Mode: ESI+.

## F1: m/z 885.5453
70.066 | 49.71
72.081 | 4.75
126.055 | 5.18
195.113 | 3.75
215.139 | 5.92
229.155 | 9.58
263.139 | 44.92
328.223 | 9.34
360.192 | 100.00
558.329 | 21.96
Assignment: No annotation. Energy setting: 30.

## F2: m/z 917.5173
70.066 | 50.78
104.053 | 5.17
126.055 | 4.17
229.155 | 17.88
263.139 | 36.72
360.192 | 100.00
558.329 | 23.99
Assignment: Unknown. Energy setting: 30.

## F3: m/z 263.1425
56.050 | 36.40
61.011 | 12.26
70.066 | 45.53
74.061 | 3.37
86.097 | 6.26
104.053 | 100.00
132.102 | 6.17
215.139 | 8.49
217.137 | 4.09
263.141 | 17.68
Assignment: Composition C11H23N2O3S+; not identified further. Estimated probability 1.00. May be an in-source fragment of F1. Energy setting: 30.
Peak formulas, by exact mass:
263.141 = precursor
217.137 = C10H21N2OS+ (loss of CH2O2)
215.139 = C10H19N2O3+ (loss of CH4S)
132.102 = C6H14NO2+ (loss of C5H9NOS)
104.053 = C4H10NS+ (loss of C7H13NO3)
86.097 = C5H12N+ (loss of C6H11NO3S)
70.066 = C4H8N+ (loss of C7H15NO3S)
61.011 = C2H5S+
56.050 = C3H6N+

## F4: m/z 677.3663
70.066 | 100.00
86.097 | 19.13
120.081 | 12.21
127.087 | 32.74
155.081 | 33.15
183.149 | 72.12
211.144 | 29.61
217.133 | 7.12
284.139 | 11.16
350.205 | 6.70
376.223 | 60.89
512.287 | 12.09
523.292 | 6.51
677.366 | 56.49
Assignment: C36H49N6O7+; most likely C36H48N6O7 as [M+H]+. No structure assigned. Likely class: Polypeptides. Estimated probability 0.96. Energy setting: 30.
Peak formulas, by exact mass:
677.366 = precursor
523.292 = C29H39N4O5+ (loss of C7H10N2O2)
512.287 = C27H38N5O5+ (loss of C9H11NO2)
376.223 = C20H30N3O4+
284.139 = C16H18N3O2+
217.133 = C13H17N2O+
211.144 = C11H19N2O2+
183.149 = C10H19N2O+
155.081 = C7H11N2O2+
127.087 = C6H11N2O+
120.081 = C8H10N+
86.097 = C5H12N+
70.066 = C4H8N+

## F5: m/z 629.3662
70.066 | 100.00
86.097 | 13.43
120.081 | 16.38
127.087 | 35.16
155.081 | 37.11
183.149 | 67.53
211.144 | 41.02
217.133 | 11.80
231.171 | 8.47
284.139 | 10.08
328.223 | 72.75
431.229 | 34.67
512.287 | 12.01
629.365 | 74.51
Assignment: C32H49N6O7+; most likely C32H48N6O7 as [M+H]+. No structure assigned. Estimated probability 0.97. Energy setting: 30.
Peak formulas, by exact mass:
629.365 = precursor
512.287 = C27H38N5O5+ (loss of C5H11NO2)
431.229 = C22H31N4O5+ (loss of C10H18N2O2)
328.223 = C16H30N3O4+
284.139 = C16H18N3O2+
231.171 = C11H23N2O3+
217.133 = C13H17N2O+
211.144 = C11H19N2O2+
183.149 = C10H19N2O+
155.081 = C7H11N2O2+
127.087 = C6H11N2O+
120.081 = C8H10N+
86.097 = C5H12N+
70.066 = C4H8N+
Ranked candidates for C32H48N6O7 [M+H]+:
CCC(C)C(NC(=O)C1CCCN1C(=O)C(Cc1ccccc1)NC(=O)C1CCCN1C(=O)CN)C(=O)NC(C(=O)O)C(C)C: 44%
CC(C)CC(NC(=O)C1CCCN1C(=O)C(Cc1ccccc1)NC(=O)C1CCCN1C(=O)CN)C(=O)NC(C(=O)O)C(C)C (in silico): 7%
other: 49%

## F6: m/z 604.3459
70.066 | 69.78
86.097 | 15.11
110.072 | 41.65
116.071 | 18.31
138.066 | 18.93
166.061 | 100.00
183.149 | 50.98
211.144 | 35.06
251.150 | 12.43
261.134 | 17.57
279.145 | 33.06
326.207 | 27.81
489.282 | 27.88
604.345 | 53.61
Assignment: C29H46N7O7+; most likely C29H45N7O7 as [M+H]+. No structure assigned. Estimated probability 0.99. Energy setting: 30.
Peak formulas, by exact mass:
604.345 = precursor
489.282 = C24H37N6O5+ (loss of C5H9NO2)
326.207 = C16H28N3O4+
279.145 = C13H19N4O3+
251.150 = C12H19N4O2+
211.144 = C11H19N2O2+
183.149 = C10H19N2O+
166.061 = C7H8N3O2+
138.066 = C6H8N3O+
116.071 = C5H10NO2+
110.072 = C5H8N3+
86.097 = C5H12N+
70.066 = C4H8N+

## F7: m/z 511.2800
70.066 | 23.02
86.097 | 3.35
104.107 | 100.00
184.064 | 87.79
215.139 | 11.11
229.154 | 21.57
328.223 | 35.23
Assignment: No annotation. Energy setting: 30.

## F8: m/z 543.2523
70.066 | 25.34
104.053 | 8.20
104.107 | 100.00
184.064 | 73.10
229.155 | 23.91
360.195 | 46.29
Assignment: Not annotated. Energy setting: 30.

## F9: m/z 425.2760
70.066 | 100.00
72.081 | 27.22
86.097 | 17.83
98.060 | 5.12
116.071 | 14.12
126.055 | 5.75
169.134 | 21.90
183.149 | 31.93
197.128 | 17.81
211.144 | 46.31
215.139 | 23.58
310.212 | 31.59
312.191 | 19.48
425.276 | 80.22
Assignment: C21H37N4O5+; most likely C21H36N4O5 as [M+H]+. No structure assigned. Estimated probability 1.00. Energy setting: 30.
Peak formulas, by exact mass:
425.276 = precursor
312.191 = C15H26N3O4+ (loss of C6H11NO)
310.212 = C16H28N3O3+ (loss of C5H9NO2)
215.139 = C10H19N2O3+
211.144 = C11H19N2O2+
197.128 = C10H17N2O2+
183.149 = C10H19N2O+
169.134 = C9H17N2O+
126.055 = C6H8NO2+
116.071 = C5H10NO2+
98.060 = C5H8NO+
86.097 = C5H12N+
72.081 = C4H10N+
70.066 = C4H8N+
Ranked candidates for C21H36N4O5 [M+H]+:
CC(C)CC(N)C(=O)N1CCCC1C(=O)NC(C(=O)N1CCCC1C(=O)O)C(C)C (in silico): 11%
CCC(C)C(N)C(=O)N1CCCC1C(=O)NC(C(=O)N1CCCC1C(=O)O)C(C)C (in silico): 3%
other: 86%

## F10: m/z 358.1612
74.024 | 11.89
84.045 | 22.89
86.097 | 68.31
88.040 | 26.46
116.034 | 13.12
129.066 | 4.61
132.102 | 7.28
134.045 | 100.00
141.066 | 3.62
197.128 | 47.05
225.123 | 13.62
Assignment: Composition C15H24N3O7+; not identified further. Estimated probability 0.99. Energy setting: 30.
Peak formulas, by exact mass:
225.123 = C11H17N2O3+ (loss of C4H7NO4)
197.128 = C10H17N2O2+ (loss of C5H7NO5)
134.045 = C4H8NO4+
132.102 = C6H14NO2+
129.066 = C5H9N2O2+
116.034 = C4H6NO3+
88.040 = C3H6NO2+
86.097 = C5H12N+
84.045 = C4H6NO+
74.024 = C2H4NO2+

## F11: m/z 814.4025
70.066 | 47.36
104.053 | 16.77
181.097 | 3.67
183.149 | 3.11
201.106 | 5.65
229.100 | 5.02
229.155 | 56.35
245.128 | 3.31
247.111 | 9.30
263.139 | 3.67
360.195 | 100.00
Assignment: Unassigned. Energy setting: 30.

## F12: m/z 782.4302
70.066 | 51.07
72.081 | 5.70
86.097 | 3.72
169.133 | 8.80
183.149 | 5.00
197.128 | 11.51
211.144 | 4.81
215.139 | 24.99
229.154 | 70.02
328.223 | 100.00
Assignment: No confident match or formula. Energy setting: 30.

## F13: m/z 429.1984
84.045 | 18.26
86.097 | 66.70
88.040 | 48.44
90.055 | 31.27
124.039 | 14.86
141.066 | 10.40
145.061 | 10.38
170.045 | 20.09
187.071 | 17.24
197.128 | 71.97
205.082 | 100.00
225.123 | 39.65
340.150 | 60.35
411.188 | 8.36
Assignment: C18H29N4O8+; most likely C18H28N4O8 as [M+H]+. No structure assigned. Likely class: Polypeptides. Estimated probability 0.99. Energy setting: 30.
Peak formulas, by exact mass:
411.188 = C18H27N4O7+ (loss of H2O)
340.150 = C15H22N3O6+ (loss of C3H7NO2)
225.123 = C11H17N2O3+
205.082 = C7H13N2O5+
197.128 = C10H17N2O2+
187.071 = C7H11N2O4+
170.045 = C7H8NO4+
145.061 = C5H9N2O3+
141.066 = C6H9N2O2+
124.039 = C6H6NO2+
90.055 = C3H8NO2+
88.040 = C3H6NO2+
86.097 = C5H12N+
84.045 = C4H6NO+

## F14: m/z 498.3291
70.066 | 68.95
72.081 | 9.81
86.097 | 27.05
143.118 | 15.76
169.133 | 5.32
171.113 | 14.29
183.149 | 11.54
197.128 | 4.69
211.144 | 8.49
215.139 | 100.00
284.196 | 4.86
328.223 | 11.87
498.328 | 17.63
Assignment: C24H44N5O6+; most likely C24H43N5O6 as [M+H]+. No structure assigned. Estimated probability 0.99. Energy setting: 30.
Peak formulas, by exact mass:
498.328 = precursor
328.223 = C16H30N3O4+ (loss of C8H14N2O2)
284.196 = C14H26N3O3+
215.139 = C10H19N2O3+
211.144 = C11H19N2O2+
197.128 = C10H17N2O2+
183.149 = C10H19N2O+
171.113 = C8H15N2O2+
169.133 = C9H17N2O+
143.118 = C7H15N2O+
86.097 = C5H12N+
72.081 = C4H10N+
70.066 = C4H8N+

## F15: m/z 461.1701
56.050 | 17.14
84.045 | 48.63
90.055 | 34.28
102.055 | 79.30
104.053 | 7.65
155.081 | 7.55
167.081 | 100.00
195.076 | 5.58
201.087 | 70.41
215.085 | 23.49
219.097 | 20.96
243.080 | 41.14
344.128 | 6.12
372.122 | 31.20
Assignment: C18H29N4O8S+; most likely C18H28N4O8S as [M+H]+. No structure assigned. Likely class: Polypeptides. Estimated probability 0.96. Energy setting: 30.
Peak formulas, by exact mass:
372.122 = C15H22N3O6S+ (loss of C3H7NO2)
344.128 = C14H22N3O5S+ (loss of C4H7NO3)
243.080 = C10H15N2O3S+
219.097 = C8H15N2O5+
201.087 = C8H13N2O4+
195.076 = C9H11N2O3+
167.081 = C8H11N2O2+
155.081 = C7H11N2O2+
104.053 = C4H10NS+
102.055 = C4H8NO2+
90.055 = C3H8NO2+
84.045 = C4H6NO+
56.050 = C3H6N+
Ranked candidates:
CSCCC(NC(=O)C1CCC(=O)N1)C(=O)NC(CCC(=O)O)C(=O)NC(C)C(=O)O as [M+H]+ (in silico): 17%
CSCCC(NC(=O)C(N)CCC(=O)O)C(=O)NC(CCC(=O)O)C(=O)NC(C)C(=O)O as [M+H-H2O]+ (in silico): 3%
other: 80%

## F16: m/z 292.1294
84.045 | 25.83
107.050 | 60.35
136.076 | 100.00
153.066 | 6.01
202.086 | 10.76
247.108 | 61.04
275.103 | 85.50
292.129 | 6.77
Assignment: Composition C14H18N3O4+; not identified further. Likely class: Carboxylic acids and derivatives. Estimated probability 1.00. Energy setting: 30.
Peak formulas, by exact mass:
292.129 = precursor
275.103 = C14H15N2O4+ (loss of NH3)
247.108 = C13H15N2O3+ (loss of CH3NO)
202.086 = C12H12NO2+ (loss of C2H6N2O2)
153.066 = C7H9N2O2+ (loss of C7H9NO2)
136.076 = C8H10NO+ (loss of C6H8N2O3)
107.050 = C7H7O+ (loss of C7H11N3O3)
84.045 = C4H6NO+
Ranked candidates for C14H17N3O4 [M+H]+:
NC(=O)CCC1NC(=O)C(Cc2ccc(O)cc2)NC1=O (in silico): 12%
other: 88%

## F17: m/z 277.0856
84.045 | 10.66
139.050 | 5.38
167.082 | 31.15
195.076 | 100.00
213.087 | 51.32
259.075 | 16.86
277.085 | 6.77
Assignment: Composition C10H17N2O5S+; not identified further. Likely class: Carboxylic acids and derivatives. Estimated probability 1.00. Energy setting: 30.
Peak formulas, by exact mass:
277.085 = precursor
259.075 = C10H15N2O4S+ (loss of H2O)
213.087 = C9H13N2O4+ (loss of CH4OS)
195.076 = C9H11N2O3+ (loss of CH6O2S)
167.082 = C8H11N2O2+ (loss of C2H6O3S)
139.050 = C6H7N2O2+ (loss of C4H10O3S)
84.045 = C4H6NO+ (loss of C6H11NO4S)

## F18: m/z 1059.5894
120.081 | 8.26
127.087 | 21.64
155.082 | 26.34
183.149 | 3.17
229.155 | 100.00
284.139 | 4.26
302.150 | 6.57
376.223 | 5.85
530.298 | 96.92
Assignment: Composition C54H79N10O12+; not identified further. Likely class: Polypeptides. Estimated probability 0.96. Energy setting: 30.
Peak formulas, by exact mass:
376.223 = C20H30N3O4+
302.150 = C16H20N3O3+
284.139 = C16H18N3O2+
229.155 = C11H21N2O3+
155.082 = C7H11N2O2+
127.087 = C6H11N2O+
120.081 = C8H10N+

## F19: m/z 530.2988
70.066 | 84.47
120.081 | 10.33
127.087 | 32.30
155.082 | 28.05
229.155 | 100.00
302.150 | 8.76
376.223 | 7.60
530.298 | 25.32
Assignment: C27H40N5O6+; most likely C27H39N5O6 as [M+H]+. No structure assigned. Likely class: Polypeptides. Estimated probability 0.99. Energy setting: 30.
Peak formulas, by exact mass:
530.298 = precursor
376.223 = C20H30N3O4+ (loss of C7H10N2O2)
302.150 = C16H20N3O3+
229.155 = C11H21N2O3+
155.082 = C7H11N2O2+
127.087 = C6H11N2O+
120.081 = C8H10N+
70.066 = C4H8N+
Ranked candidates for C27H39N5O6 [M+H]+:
CCC(C)C(NC(=O)C1CCCN1C(=O)C(Cc1ccccc1)NC(=O)C1CCCN1C(=O)CN)C(=O)O: 49%
CC(C)CC(NC(=O)C1CCCN1C(=O)C(Cc1ccccc1)NC(=O)C1CCCN1C(=O)CN)C(=O)O: 21%
other: 30%

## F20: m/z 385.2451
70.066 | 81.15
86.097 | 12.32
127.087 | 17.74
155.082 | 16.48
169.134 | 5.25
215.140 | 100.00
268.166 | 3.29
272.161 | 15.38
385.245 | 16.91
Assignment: C18H33N4O5+; most likely C18H32N4O5 as [M+H]+. No structure assigned. Estimated probability 0.99. Energy setting: 30.
Peak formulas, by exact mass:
385.245 = precursor
272.161 = C12H22N3O4+ (loss of C6H11NO)
215.140 = C10H19N2O3+ (loss of C8H14N2O2)
169.134 = C9H17N2O+
155.082 = C7H11N2O2+
127.087 = C6H11N2O+
86.097 = C5H12N+
70.066 = C4H8N+
Ranked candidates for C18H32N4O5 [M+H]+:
CC(C)CC(N)C(=O)NCC(=O)N1CCCC1C(=O)NC(C(=O)O)C(C)C (in silico): 11%
CCC(C)C(N)C(=O)NCC(=O)N1CCCC1C(=O)NC(C(=O)O)C(C)C (in silico): 9%
other: 80%

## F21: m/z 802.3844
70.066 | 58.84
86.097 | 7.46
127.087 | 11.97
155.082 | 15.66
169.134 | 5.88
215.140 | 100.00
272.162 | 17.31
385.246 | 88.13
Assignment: Not annotated. Energy setting: 30.

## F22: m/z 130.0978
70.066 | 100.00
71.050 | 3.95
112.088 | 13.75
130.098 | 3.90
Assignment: No annotation. Energy setting: 30.

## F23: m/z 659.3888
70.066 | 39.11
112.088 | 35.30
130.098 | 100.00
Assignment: Not annotated. Energy setting: 30.

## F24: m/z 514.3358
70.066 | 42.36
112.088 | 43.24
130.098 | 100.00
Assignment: Unknown. Energy setting: 30.

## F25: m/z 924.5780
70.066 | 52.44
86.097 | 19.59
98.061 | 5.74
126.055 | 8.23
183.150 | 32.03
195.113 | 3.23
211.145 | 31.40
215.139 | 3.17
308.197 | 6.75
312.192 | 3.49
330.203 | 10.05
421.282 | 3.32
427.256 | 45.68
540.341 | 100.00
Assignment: Unknown. Energy setting: 30.

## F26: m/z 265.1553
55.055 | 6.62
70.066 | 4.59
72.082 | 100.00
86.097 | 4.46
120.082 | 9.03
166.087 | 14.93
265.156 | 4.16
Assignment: No confident match or formula. Energy setting: 30.

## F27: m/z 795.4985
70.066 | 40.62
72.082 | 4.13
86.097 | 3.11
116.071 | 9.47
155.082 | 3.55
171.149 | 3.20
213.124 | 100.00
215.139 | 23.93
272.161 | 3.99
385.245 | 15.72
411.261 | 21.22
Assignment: Unknown. Energy setting: 30.

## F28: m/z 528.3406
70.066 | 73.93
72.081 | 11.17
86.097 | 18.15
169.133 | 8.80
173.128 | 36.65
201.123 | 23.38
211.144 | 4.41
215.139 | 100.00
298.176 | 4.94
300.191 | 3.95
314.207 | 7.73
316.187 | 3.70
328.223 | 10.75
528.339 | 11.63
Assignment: C25H46N5O7+; most likely C25H45N5O7 as [M+H]+. No structure assigned. Likely class: Polypeptides. Estimated probability 0.99. Energy setting: 30.
Peak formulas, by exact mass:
528.339 = precursor
328.223 = C16H30N3O4+
314.207 = C15H28N3O4+
298.176 = C14H24N3O4+
215.139 = C10H19N2O3+
211.144 = C11H19N2O2+
201.123 = C9H17N2O3+
173.128 = C8H17N2O2+
169.133 = C9H17N2O+
86.097 = C5H12N+
72.081 = C4H10N+
70.066 = C4H8N+

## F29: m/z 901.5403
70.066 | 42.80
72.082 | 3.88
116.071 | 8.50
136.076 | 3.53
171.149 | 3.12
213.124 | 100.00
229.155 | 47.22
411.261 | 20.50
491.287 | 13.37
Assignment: Unassigned. Energy setting: 30.

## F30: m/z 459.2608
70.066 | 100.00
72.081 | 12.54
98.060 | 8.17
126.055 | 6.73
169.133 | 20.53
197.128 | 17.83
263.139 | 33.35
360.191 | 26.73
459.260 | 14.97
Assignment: C24H35N4O5+; most likely C24H34N4O5 as [M+H]+. No structure assigned. Likely class: Polypeptides. Estimated probability 0.98. Energy setting: 30.
Peak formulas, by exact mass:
459.260 = precursor
360.191 = C19H26N3O4+ (loss of C5H9NO)
263.139 = C14H19N2O3+ (loss of C10H16N2O2)
197.128 = C10H17N2O2+
169.133 = C9H17N2O+
126.055 = C6H8NO2+
98.060 = C5H8NO+
72.081 = C4H10N+
70.066 = C4H8N+
Ranked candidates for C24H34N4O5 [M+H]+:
CC(C)C(N)C(=O)N1CCCC1C(=O)N1CCCC1C(=O)NC(Cc1ccccc1)C(=O)O (in silico): 22%
other: 78%

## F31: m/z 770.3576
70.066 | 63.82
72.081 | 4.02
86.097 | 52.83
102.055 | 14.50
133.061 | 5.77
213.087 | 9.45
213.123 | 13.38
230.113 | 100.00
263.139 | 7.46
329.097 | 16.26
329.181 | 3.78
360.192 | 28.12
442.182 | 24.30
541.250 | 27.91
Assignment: C33H52N7O14+; most likely C33H51N7O14 as [M+H]+. No structure assigned. Likely class: Carboxylic acids and derivatives. Estimated probability 0.92. Energy setting: 30.
Peak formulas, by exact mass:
442.182 = C19H28N3O9+
360.192 = C19H26N3O4+
329.097 = C13H17N2O8+
263.139 = C14H19N2O3+
230.113 = C9H16N3O4+
213.123 = C10H17N2O3+
213.087 = C9H13N2O4+
133.061 = C4H9N2O3+
102.055 = C4H8NO2+
86.097 = C5H12N+
72.081 = C4H10N+
70.066 = C4H8N+

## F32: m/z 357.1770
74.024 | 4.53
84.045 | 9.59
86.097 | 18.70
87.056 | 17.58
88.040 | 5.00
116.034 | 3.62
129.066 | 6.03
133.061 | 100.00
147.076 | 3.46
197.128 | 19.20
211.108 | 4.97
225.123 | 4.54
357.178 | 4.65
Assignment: C15H25N4O6+; most likely C15H24N4O6 as [M+H]+. No structure assigned. Estimated probability 0.88. Energy setting: 30.
Peak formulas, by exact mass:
357.178 = precursor
225.123 = C11H17N2O3+ (loss of C4H8N2O3)
211.108 = C10H15N2O3+ (loss of C5H10N2O3)
197.128 = C10H17N2O2+ (loss of C5H8N2O4)
133.061 = C4H9N2O3+
129.066 = C5H9N2O2+
88.040 = C3H6NO2+
87.056 = C3H7N2O+
86.097 = C5H12N+
84.045 = C4H6NO+
74.024 = C2H4NO2+
Ranked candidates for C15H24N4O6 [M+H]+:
CC(C)CC(NC(=O)C1CCC(=O)N1)C(=O)NC(CC(N)=O)C(=O)O (in silico): 6%
CCC(C)C(NC(=O)C1CCC(=O)N1)C(=O)NC(CC(N)=O)C(=O)O (in silico): 5%
other: 89%

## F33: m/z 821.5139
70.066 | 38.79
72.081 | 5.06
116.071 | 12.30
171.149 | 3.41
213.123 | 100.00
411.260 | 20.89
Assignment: Composition C40H69N8O10+; not identified further. Likely class: Polypeptides. Estimated probability 0.99. Energy setting: 30.
Peak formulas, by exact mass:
213.123 = C10H17N2O3+
116.071 = C5H10NO2+
72.081 = C4H10N+
70.066 = C4H8N+
Ranked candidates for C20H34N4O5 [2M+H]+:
CC(C)C(N)C(=O)NC(C(=O)N1CCCC1C(=O)N1CCCC1C(=O)O)C(C)C: 30%
other: 70%
